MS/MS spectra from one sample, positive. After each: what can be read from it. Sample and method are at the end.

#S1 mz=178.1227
58.0656, 173 "C3H8N+"
59.0734, 22
88.0216, 52
91.0544, 117 "C7H7+"
105.0697, 14
115.9791, 18
119.0493, 456 "C8H7O+"
120.0529, 17
128.9508, 16
131.9743, 140
132.9588, 14
149.9843, 49
155.9748, 72
178.1227, 999 "C11H16NO+ precursor"
Call: Composition C11H16NO+; not identified further. Eluted at 109 s.
Ranked candidates for C11H16NO [M]+: (2-formylphenyl)methyl-trimethylazanium, C[N+](C)(C)Cc1ccccc1C=O: 30%; (3-formylphenyl)methyl-trimethylazanium, C[N+](C)(C)Cc1cccc(C=O)c1: 27%; trimethyl(phenacyl)azanium, C[N+](C)(C)CC(=O)c1ccccc1: 10%; (4-formylphenyl)methyl-trimethylazanium, C[N+](C)(C)Cc1ccc(C=O)cc1: 8%; something else: 25%

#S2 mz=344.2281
89.0598, 999 "C4H9O2+ (*CCOCCO)"
115.1268, 63
133.0859, 524 "C6H13O3+ (*CCOCCOCCO)"
163.0754, 124 "C10H11O2+"
177.1116, 70 "C8H17O4+ (*CCOCCOCCOCCO)"
179.1316, 72
233.7867, 71
327.2012, 316 "C14H31O8+"
Call: heptaethylene glycol, OCCOCCOCCOCCOCCOCCOCCO; C14H30O8, [M+NH4]+. No standard was run. Class: Organooxygen compounds. Eluted at 113 s.
Ranked candidates for C14H30O8 [M+NH4]+: heptaethylene glycol, OCCOCCOCCOCCOCCOCCOCCO: 94%; something else: 6%

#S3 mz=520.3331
87.0441, 85 "C4H7O2+"
89.0598, 999 "C4H9O2+ (*CCOCCO)"
133.0861, 606 "C6H13O3+ (*CCOCCOCCO)"
177.1121, 202 "C8H17O4+ (*CCOCCOCCOCCO)"
503.3065, 73 "C22H47O12+"
Call: Level 2: undecaethylene glycol | C22H46O12 | [M+NH4]+ | OCCOCCOCCOCCOCCOCCOCCOCCOCCOCCOCCO. Belongs to Organooxygen compounds. Eluted at 119 s.

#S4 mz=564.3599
54.9980, 33
78.0230, 42
84.0807, 39
87.0443, 85 "C4H7O2+"
89.0599, 999 "C4H9O2+ (*CCOCCO)"
114.9686, 42
133.0861, 596 "C6H13O3+ (*CCOCCOCCO)"
140.9439, 44
177.1126, 175 "C8H17O4+ (*CCOCCOCCOCCO)"
469.1233, 47
Call: dodecaethylene glycol, OCCOCCOCCOCCOCCOCCOCCOCCOCCOCCOCCOCCO; C24H50O13, [M+NH4]+. No standard was run. Eluted at 121 s.
Ranked candidates for C24H50O13 [M+NH4]+: dodecaethylene glycol, OCCOCCOCCOCCOCCOCCOCCOCCOCCOCCOCCOCCO: 96%; something else: 4%

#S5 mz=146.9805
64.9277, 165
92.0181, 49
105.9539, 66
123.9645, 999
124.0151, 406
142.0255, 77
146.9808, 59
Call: No confident match or formula. Eluted at 125 s.

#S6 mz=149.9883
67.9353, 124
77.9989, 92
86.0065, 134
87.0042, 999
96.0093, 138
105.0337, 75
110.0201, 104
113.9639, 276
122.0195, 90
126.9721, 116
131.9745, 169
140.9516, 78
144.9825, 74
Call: No annotation. Eluted at 132 s.

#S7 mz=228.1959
55.0548, 158 "C4H7+"
67.0546, 231 "C5H7+"
69.0702, 231 "C5H9+"
81.0701, 372 "C6H9+"
83.0857, 420 "C6H11+"
95.0856, 999 "C7H11+"
97.1013, 220 "C7H13+"
109.1012, 580 "C8H13+"
119.0856, 148 "C9H11+"
119.9753, 324
133.1013, 177 "C10H13+"
163.9651, 389
175.1483, 656 "C13H19+"
193.1588, 292 "C13H21O+"
Call: Composition C13H26NO2+; not identified further. Eluted at 139 s.

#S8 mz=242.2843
57.0704, 425 "C4H9+"
71.0859, 338 "C5H11+"
85.1013, 208 "C6H13+"
115.9796, 39
131.9744, 97
133.9901, 13
149.9853, 48
159.9694, 126
177.9799, 147
242.2845, 999 "C16H36N+ precursor"
Call: Composition C16H36N+; not identified further. Class: Organonitrogen compounds. Eluted at 147 s.

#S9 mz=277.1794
57.0704, 524 "C4H9+"
147.0442, 759 "C9H7O2+"
165.0548, 999 "C9H9O3+"
203.1068, 216 "C13H15O2+"
221.1174, 397 "C13H17O3+"
259.1691, 75 "C17H23O2+"
Call: Composition C17H25O3+; not identified further. Class: Cinnamic acids and derivatives. Eluted at 148 s.

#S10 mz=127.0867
58.0657, 143 "C3H8N+"
59.0609, 635 "C2H7N2+"
68.0498, 68 "C4H6N+"
69.0339, 273 "C4H5O+"
82.0654, 61 "C5H8N+"
85.0398, 285 "C3H5N2O+"
85.0762, 591 "C4H9N2+"
86.0601, 63 "C4H8NO+"
86.0966, 67
99.0917, 136 "C5H11N2+"
109.0288, 60
109.0762, 71 "C6H9N2+"
110.0603, 44 "C6H8NO+"
127.0867, 999 "C6H11N2O+ precursor"
Call: Composition C6H11N2O+; not identified further. Eluted at 154 s.

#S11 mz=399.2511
55.0548, 268 "C4H7+"
57.0704, 721 "C4H9+ (*CCCC)"
59.0497, 62 "C3H7O+"
83.0858, 322 "C6H11+"
98.9843, 154 "H4O4P+"
101.0963, 525 "C6H13O+ (*CCOCCCC)"
124.9999, 55 "C2H6O4P+"
143.0106, 187 "C2H8O5P+"
199.0732, 999 "C6H16O5P+"
200.0767, 34
296.2951, 100
299.1617, 372 "C12H28O6P+ (*OP(=O)(OCCOCCCC)OCCOCCCC)"
399.2507, 57 "C18H40O7P+ precursor"
Call: Tri(butoxyethyl)phosphate, CCCCOCCOP(=O)(OCCOCCCC)OCCOCCCC; C18H39O7P, [M+H]+. No standard was run. Class: Organic phosphoric acids and derivatives. Eluted at 154 s.
Ranked candidates for C18H39O7P [M+H]+: Tri(butoxyethyl)phosphate, CCCCOCCOP(=O)(OCCOCCCC)OCCOCCCC: 97%; something else: 3%

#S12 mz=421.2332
71.0710, 31
71.0860, 37 "C5H11+"
137.9707, 34
146.9819, 390 "C2H5NaO4P+"
203.0441, 38 "C6H13NaO4P+"
221.0542, 126 "C6H15NaO5P+"
321.1442, 322 "C12H27NaO6P+"
421.2338, 999 "C18H39NaO7P+ precursor"
Call: Ion C18H39NaO7P+, likely [M+Na]+ of C18H39O7P; structure open. Class: Organic phosphoric acids and derivatives. Eluted at 154 s.
Ranked candidates for C18H39O7P [M+Na]+: Tri(butoxyethyl)phosphate, CCCCOCCOP(=O)(OCCOCCCC)OCCOCCCC: 17%; something else: 83%

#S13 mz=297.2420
57.0704, 77 "C4H9+"
71.0860, 62 "C5H11+"
81.0702, 185 "C6H9+"
83.0859, 91 "C6H11+"
90.9769, 69
95.0492, 999 "C6H7O+"
95.0855, 267 "C7H11+"
97.1011, 65 "C7H13+"
107.0857, 86 "C8H11+"
109.1015, 84 "C8H13+"
121.1010, 182 "C9H13+"
221.1904, 192 "C15H25O+"
279.2317, 255 "C18H31O2+"
297.2408, 79 "C18H33O3+ precursor"
Call: Composition C18H33O3+; not identified further. Eluted at 156 s.

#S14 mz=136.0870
89.9906, 29
91.0544, 172
95.0604, 150 "C5H7N2+"
96.0683, 29
109.0761, 435 "C6H9N2+"
119.0604, 53 "C7H7N2+"
136.0870, 999 "C7H10N3+ precursor"
Call: Composition C7H10N3+; not identified further. Eluted at 167 s.

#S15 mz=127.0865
58.0657, 122 "C3H8N+"
59.0609, 656 "C2H7N2+"
60.0449, 32 "C2H6NO+"
68.0499, 97 "C4H6N+"
69.0339, 262 "C4H5O+"
82.0654, 36 "C5H8N+"
85.0394, 59 "C3H5N2O+"
85.0762, 674 "C4H9N2+"
86.0603, 91 "C4H8NO+"
99.0919, 131 "C5H11N2+"
109.0761, 73 "C6H9N2+"
110.0602, 78 "C6H8NO+"
127.0868, 999 "C6H11N2O+ precursor"
Call: Ion C6H11N2O+, likely [M+H]+ of C6H10N2O; structure open. Eluted at 184 s.
Ranked candidates for C6H10N2O [M+H]+: 2,4-dimethyl-4,5-dihydro-1H-pyrimidin-6-one, CC1=NC(C)CC(=O)N1: 45%; 2-methyl-1,4,5,6-tetrahydro-1,3-diazepin-7-one, CC1=NCCCC(=O)N1: 6%; something else: 49%

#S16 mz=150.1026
67.0293, 24 "C3H3N2+"
68.0496, 24 "C4H6N+"
85.9941, 16
87.0041, 102
91.0543, 120 "C7H7+"
93.0451, 19 "C5H5N2+"
109.0763, 273 "C6H9N2+"
110.0600, 81
110.0838, 201
113.9639, 30
123.0920, 27 "C7H11N2+"
133.0762, 182 "C8H9N2+"
141.1874, 23
150.1026, 999 "C8H12N3+ precursor"
Call: Composition C8H12N3+; not identified further. Eluted at 185 s.

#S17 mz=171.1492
59.0609, 142 "C2H7N2+"
61.9663, 57
62.9822, 106
66.9433, 55
72.0448, 444 "C3H6NO+"
89.0710, 638 "C3H9N2O+"
111.0917, 70 "C6H11N2+"
112.0753, 80 "C6H10NO+"
130.0607, 75
165.1915, 61
171.1493, 999 "C9H19N2O+ precursor"
Call: Ion C9H19N2O+, likely [M+H]+ of C9H18N2O; structure open. Eluted at 185 s.
Ranked candidates for C9H18N2O [M+H]+: 3-Cyclohexyl-1,1-dimethylurea, CN(C)C(=O)NC1CCCCC1: 20%; 3-butyl-2,3,6,7-tetrahydro-1,4-oxazepin-5-amine, CCCCC1COCCC(N)=N1: 4%; something else: 76%

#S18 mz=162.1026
74.9198, 18
121.0754, 26 "C7H9N2+"
122.0714, 37 "C6H8N3+"
162.1026, 999 "C9H12N3+ precursor"
Call: Composition C9H12N3+; not identified further. Eluted at 186 s.

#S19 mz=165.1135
59.0609, 143 "C2H7N2+"
83.0607, 426 "C4H7N2+"
107.0609, 88 "C6H7N2+"
122.0716, 62 "C6H8N3+"
123.0913, 41 "C7H11N2+"
124.0871, 999 "C6H10N3+"
125.0824, 346 "C5H9N4+"
147.0918, 58
148.0871, 502 "C8H10N3+"
149.0821, 39
165.1138, 759 "C8H13N4+ precursor"
Call: Composition C8H13N4+; not identified further. Eluted at 197 s.

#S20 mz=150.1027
54.0684, 42
67.0294, 80 "C3H3N2+"
91.0544, 92 "C7H7+"
109.0760, 304 "C6H9N2+"
110.0838, 260
117.1294, 51
133.0762, 102 "C8H9N2+"
150.1026, 999 "C8H12N3+ precursor"
Call: Composition C8H12N3+; not identified further. Eluted at 206 s.

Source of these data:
Sample origin: Rattus norvegicus
Acquired on: maXis
Method: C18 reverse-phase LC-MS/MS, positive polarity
Material: feces
Study: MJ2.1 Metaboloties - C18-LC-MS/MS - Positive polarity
Tags: MJ2.1 metabolites
